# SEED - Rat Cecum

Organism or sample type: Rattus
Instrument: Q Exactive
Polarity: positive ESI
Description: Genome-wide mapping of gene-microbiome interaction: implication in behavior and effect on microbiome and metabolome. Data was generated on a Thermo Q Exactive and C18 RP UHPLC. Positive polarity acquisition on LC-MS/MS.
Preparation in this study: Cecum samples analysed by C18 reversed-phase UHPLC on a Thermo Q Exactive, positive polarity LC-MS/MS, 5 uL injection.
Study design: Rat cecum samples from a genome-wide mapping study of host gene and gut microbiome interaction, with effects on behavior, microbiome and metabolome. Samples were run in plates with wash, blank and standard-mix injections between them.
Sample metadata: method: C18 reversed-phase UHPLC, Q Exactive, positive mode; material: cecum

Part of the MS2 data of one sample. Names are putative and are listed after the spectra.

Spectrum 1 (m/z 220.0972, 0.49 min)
220.0965 / 100 <C12H14NO3+ precursor>
203.0910 / 2
202.1435 / 3
202.0853 / 19 <C12H12NO2+ (H2O lost)>
175.0861 / 2
174.0916 / 24 <C11H12NO+ (CH2O2 lost)>
173.1284 / 2
160.0755 / 2 <C10H10NO+ (C2H4O2 lost)>
146.0964 / 3 <C10H12N+ (C2H2O3 lost)>
132.1019 / 2
126.0912 / 2
124.0392 / 2 <C6H6NO2+ (C6H8O lost)>
108.0810 / 1 <C7H10N+>
108.0441 / 2 <C6H6NO+>
90.0552 / 2 <C3H8NO2+>
86.0962 / 8
84.0808 / 3 <C5H10N+>
60.0446 / 7 <C2H6NO+>
Spectrum 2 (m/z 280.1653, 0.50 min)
280.1655 / 18 <C14H22N3O3+ precursor>
262.1071 / 12
235.1074 / 12 <C12H15N2O3+ (C2H7N lost)>
234.1121 / 15 <C13H16NO3+ (CH6N2 lost)>
176.0703 / 31 <C10H10NO2+>
156.1022 / 9 <C8H14NO2+>
143.1178 / 10 <C7H15N2O+>
132.0809 / 12 <C9H10N+>
120.0809 / 11 <C8H10N+>
101.0597 / 6 <C5H9O2+>
84.0808 / 100 <C5H10N+>
Spectrum 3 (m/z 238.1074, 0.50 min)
238.1060 / 100 <C12H16NO4+ precursor>
221.1306 / 7
220.0975 / 39 <C12H14NO3+ (H2O lost)>
192.1030 / 23
192.0881 / 11
176.0709 / 12 <C10H10NO2+ (C2H6O2 lost)>
175.1225 / 7
150.0557 / 33 <C8H8NO2+ (C4H8O2 lost)>
138.0919 / 21 <C8H12NO+>
138.0549 / 37 <C7H8NO2+>
120.0812 / 8 <C8H10N+>
101.1078 / 19
101.0601 / 28 <C5H9O2+>
84.0810 / 11 <C5H10N+>
72.0813 / 22 <C4H10N+>
70.0656 / 7 <C4H8N+>
58.0656 / 49 <C3H8N+>
55.0549 / 24 <C4H7+>
Spectrum 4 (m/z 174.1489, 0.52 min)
174.1487 / 100 <C9H20NO2+ precursor>
156.1016 / 16
130.0976 / 4
128.1068 / 4 <C7H14NO+ (C2H6O lost)>
118.0862 / 4 <C5H12NO2+ (C4H8 lost)>
116.0706 / 14 <C5H10NO2+ (C4H10 lost)>
112.0758 / 9 <C6H10NO+ (C3H10O lost)>
101.0597 / 61 <C5H9O2+ (C4H11N lost)>
100.0756 / 35 <C5H10NO+ (C4H10O lost)>
87.0442 / 5 <C4H7O2+ (C5H13N lost)>
86.0965 / 11 <C5H12N+ (C4H8O2 lost)>
83.0491 / 9 <C5H7O+ (C4H13NO lost)>
74.0967 / 20 <C4H12N+>
72.0811 / 4 <C4H10N+>
70.0654 / 19 <C4H8N+>
60.0561 / 13
57.0703 / 5 <C4H9+>
55.0546 / 17 <C4H7+>
Spectrum 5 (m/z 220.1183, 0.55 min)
220.1178 / 24 <C9H18NO5+ precursor>
202.1071 / 29 <C9H16NO4+ (H2O lost)>
202.0865 / 4
184.0969 / 25 <C9H14NO3+ (2 H2O lost)>
142.0862 / 7 <C7H12NO2+ (C2H6O3 lost)>
132.1018 / 6
124.0756 / 13 <C7H10NO+ (C2H8O4 lost)>
116.0342 / 15 <C4H6NO3+ from *C(=O)NCCC(=O)O>
103.0754 / 8 <C5H11O2+ from *C(O)C(C)(C)CO>
98.0236 / 9 <C4H4NO2+>
90.0550 / 100 <C3H8NO2+>
86.0965 / 7 <C5H12N+>
85.0648 / 7 <C5H9O+>
72.0447 / 9 <C3H6NO+>
60.0448 / 8
Spectrum 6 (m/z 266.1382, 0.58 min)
266.1396 / 100 <C14H20NO4+ precursor>
166.0861 / 40 <C9H12NO2+>
165.1021 / 9
121.9152 / 7
121.0654 / 7 <C8H9O+>
101.0596 / 10 <C5H9O2+>
84.0806 / 8 <C5H10N+>
69.9928 / 5 <C2NO2+>
64.0821 / 7
55.0547 / 10 <C4H7+>
52.0649 / 5
Spectrum 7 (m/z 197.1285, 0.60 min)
197.1283 / 100 <C10H17N2O2+ precursor>
180.1035 / 7
152.1078 / 51 <C9H14NO+ (CH3NO lost)>
138.0912 / 90 <C8H12NO+ (C2H5NO lost)>
124.0760 / 7 <C7H10NO+ (C3H7NO lost)>
101.0597 / 7 <C5H9O2+ (C5H8N2 lost)>
97.0758 / 13 <C5H9N2+>
96.0444 / 50 <C5H6NO+>
91.9811 / 7
86.0965 / 31 <C5H12N+>
84.0809 / 10 <C5H10N+>
84.0445 / 13 <C4H6NO+>
70.0653 / 7 <C4H8N+>
52.0462 / 6
Spectrum 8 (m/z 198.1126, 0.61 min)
198.1121 / 100 <C10H16NO3+ precursor>
180.1021 / 5 <C10H14NO2+ (H2O lost)>
174.9843 / 2
152.1069 / 19 <C9H14NO+ (CH2O2 lost)>
139.0946 / 2
138.0913 / 47 <C8H12NO+ (C2H4O2 lost)>
112.0753 / 4 <C6H10NO+ (C4H6O2 lost)>
100.0756 / 4 <C5H10NO+ (C5H6O2 lost)>
81.0335 / 3 <C5H5O+>
74.0966 / 4 <C4H12N+>
Spectrum 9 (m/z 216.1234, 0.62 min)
216.1228 / 11 <C10H18NO4+ precursor>
199.1159 / 5
198.1124 / 100 <C10H16NO3+ (H2O lost)>
180.1008 / 5
157.0263 / 5
152.1070 / 20 <C9H14NO+ (CH2O2 + H2O lost)>
138.0913 / 56 <C8H12NO+ (C2H6O3 lost)>
121.0648 / 42 <C8H9O+ (C2H9NO3 lost)>
100.0759 / 5 <C5H10NO+>
96.0443 / 13 <C5H6NO+>
70.0654 / 7 <C4H8N+>
Spectrum 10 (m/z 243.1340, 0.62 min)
243.1341 / 100 <C11H19N2O4+ precursor>
197.1279 / 58 <C10H17N2O2+ (CH2O2 lost)>
154.0864 / 9 <C8H12NO2+ (C3H7NO2 lost)>
139.1536 / 6
132.1021 / 38 <C6H14NO2+>
129.1020 / 8 <C6H13N2O+>
129.0659 / 8 <C5H9N2O2+>
86.0966 / 94 <C5H12N+>
84.0808 / 8 <C5H10N+>
84.0444 / 53 <C4H6NO+>
83.0605 / 13 <C4H7N2+>
81.0141 / 5
80.0497 / 9 <C5H6N+>
Spectrum 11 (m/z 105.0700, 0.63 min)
105.0699 / 100 <C8H9+ precursor>
103.0542 / 19
95.0491 / 3
79.0544 / 24 <C6H7+ (C2H2 lost)>
53.0391 / 2 <C4H5+ (C4H4 lost)>
Spectrum 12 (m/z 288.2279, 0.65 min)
288.2273 / 62 <C14H30N3O3+ precursor>
220.9381 / 7
168.9797 / 5
168.9631 / 5
133.1334 / 73 <C6H17N2O+>
128.1065 / 45 <C7H14NO+>
116.1069 / 100 <C6H14NO+>
98.0964 / 31 <C6H12N+>
90.9767 / 11
86.0965 / 26 <C5H12N+>
84.0809 / 5 <C5H10N+>
64.0387 / 5 <CH6NO2+>
Spectrum 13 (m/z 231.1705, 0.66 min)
192.9109 / 8
146.1629 / 6
137.0597 / 13
115.0653 / 6
115.0078 / 6
86.0965 / 100 <C5H12N+>
84.9598 / 11
84.0809 / 9 <C5H10N+>
72.0808 / 6 <C4H10N+>
70.0655 / 6 <C4H8N+>
Spectrum 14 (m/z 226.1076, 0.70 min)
226.1074 / 100 <C11H16NO4+ precursor>
208.0961 / 3 <C11H14NO3+ (H2O lost)>
127.0390 / 2 <C6H7O3+ (C5H9NO lost)>
126.0549 / 46 <C6H8NO2+>
101.0597 / 19 <C5H9O2+>
83.0492 / 6 <C5H7O+>
82.0653 / 3 <C5H8N+>
59.0496 / 2 <C3H7O+>
55.0547 / 12 <C4H7+>
Spectrum 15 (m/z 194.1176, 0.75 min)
194.1173 / 100 <C11H16NO2+ precursor>
135.0440 / 53 <C8H7O2+ (C3H9N lost)>
58.0655 / 15 <C3H8N+>
Spectrum 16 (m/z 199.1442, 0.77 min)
199.1438 / 100 <C10H19N2O2+ precursor>
176.9801 / 9
152.1068 / 5 <C9H14NO+ (CH5NO lost)>
138.0913 / 26 <C8H12NO+ (C2H7NO lost)>
100.0755 / 10 <C5H10NO+ (C5H9NO lost)>
86.9987 / 5
84.0808 / 8 <C5H10N+>
74.0966 / 53 <C4H12N+>
72.0810 / 7 <C4H10N+>
Spectrum 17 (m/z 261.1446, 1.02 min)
261.1434 / 22 <C11H21N2O5+ precursor>
244.1176 / 8 <C11H18NO5+ (NH3 lost)>
198.1126 / 29 <C10H16NO3+ (CH5NO2 lost)>
132.1017 / 84 <C6H14NO2+>
130.0502 / 7 <C5H8NO3+>
86.0965 / 100 <C5H12N+>
84.0445 / 52 <C4H6NO+>
Spectrum 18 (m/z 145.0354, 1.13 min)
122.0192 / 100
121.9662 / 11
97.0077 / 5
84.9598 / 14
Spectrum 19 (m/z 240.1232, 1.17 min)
240.1228 / 100 <C12H18NO4+ precursor>
154.1752 / 3
140.0704 / 71 <C7H10NO2+>
125.0466 / 4
101.0596 / 26 <C5H9O2+>
83.0493 / 6 <C5H7O+>
55.0548 / 15 <C4H7+>
Spectrum 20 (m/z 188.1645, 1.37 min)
188.1643 / 100 <C10H22NO2+ precursor>
170.0969 / 17
146.0601 / 18
137.0787 / 5
118.0651 / 5
101.0597 / 38 <C5H9O2+ (C5H13N lost)>
100.0756 / 21 <C5H10NO+ (C5H12O lost)>
92.9776 / 4
88.1120 / 10 <C5H14N+>
88.0214 / 7
55.0547 / 6 <C4H7+>

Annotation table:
1 (220.0972): Ion formula C12H14NO3+; adduct and structure open.
2 (280.1653): Ion formula C14H22N3O3+; adduct and structure open.
3 (238.1074): Ion formula C12H16NO4+; adduct and structure open.
4 (174.1489): Ion C9H20NO2+, likely [M+H]+ of C9H19NO2; structure open.
5 (220.1183): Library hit: pantothenic acid; C9H17NO5; [M+H]+; CC(C)(CO)C(O)C(=O)NCCC(=O)O. Belongs to Organooxygen compounds.
6 (266.1382): Ion formula C14H20NO4+; adduct and structure open.
7 (197.1285): Ion formula C10H17N2O2+; adduct and structure open.
8 (198.1126): Ion formula C10H16NO3+; adduct and structure open.
9 (216.1234): Ion C10H18NO4+, likely [M+H]+ of C10H17NO4; structure open.
10 (243.1340): Ion formula C11H19N2O4+; adduct and structure open. Likely class: Carboxylic acids and derivatives.
11 (105.0700): Ion formula C8H9+; adduct and structure open.
12 (288.2279): Ion C14H30N3O3+, likely [M+H]+ of C14H29N3O3; structure open. Likely class: Carboxylic acids and derivatives.
13 (231.1705): Ion C11H23N2O3+, likely [M+H]+ of C11H22N2O3; structure open. Likely class: Carboxylic acids and derivatives.
14 (226.1076): Best ion formula, uncertain: C11H16NO4+.
Ranked candidates for C11H15NO4 [M+H]+: 5-(3-hydroxy-2-methyl-4-oxo-1-pyridinyl)pentanoic acid, Cc1c(O)c(=O)ccn1CCCCC(=O)O (0.35) | none of these (0.65)
15 (194.1176): Ion formula C11H16NO2+; adduct and structure open.
Ranked candidates for C11H16NO2 [M]+: (4-carboxyphenyl)methyl-trimethylazanium, C[N+](C)(C)Cc1ccc(C(=O)O)cc1 (0.30) | none of these (0.70)
16 (199.1442): Ion formula C10H19N2O2+; adduct and structure open.
Ranked candidates for C10H15NO2 [M+NH4]+: Etilefrine, CCNCC(O)c1cccc(O)c1 (0.23) | none of these (0.77)
17 (261.1446): Neutral formula C11H20N2O5 ([M+H]+); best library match gamma-Glutamylleucine, SMILES C(C(C)C)C(N=C(O)CCC(N)C(=O)O)C(=O)O. Stereochemistry is not determined. Class: Carboxylic acids and derivatives.
18 (145.0354): Not annotated.
19 (240.1232): Ion formula C12H18NO4+; adduct and structure open.
20 (188.1645): Ion C10H22NO2+, likely [M+H]+ of C10H21NO2; structure open.
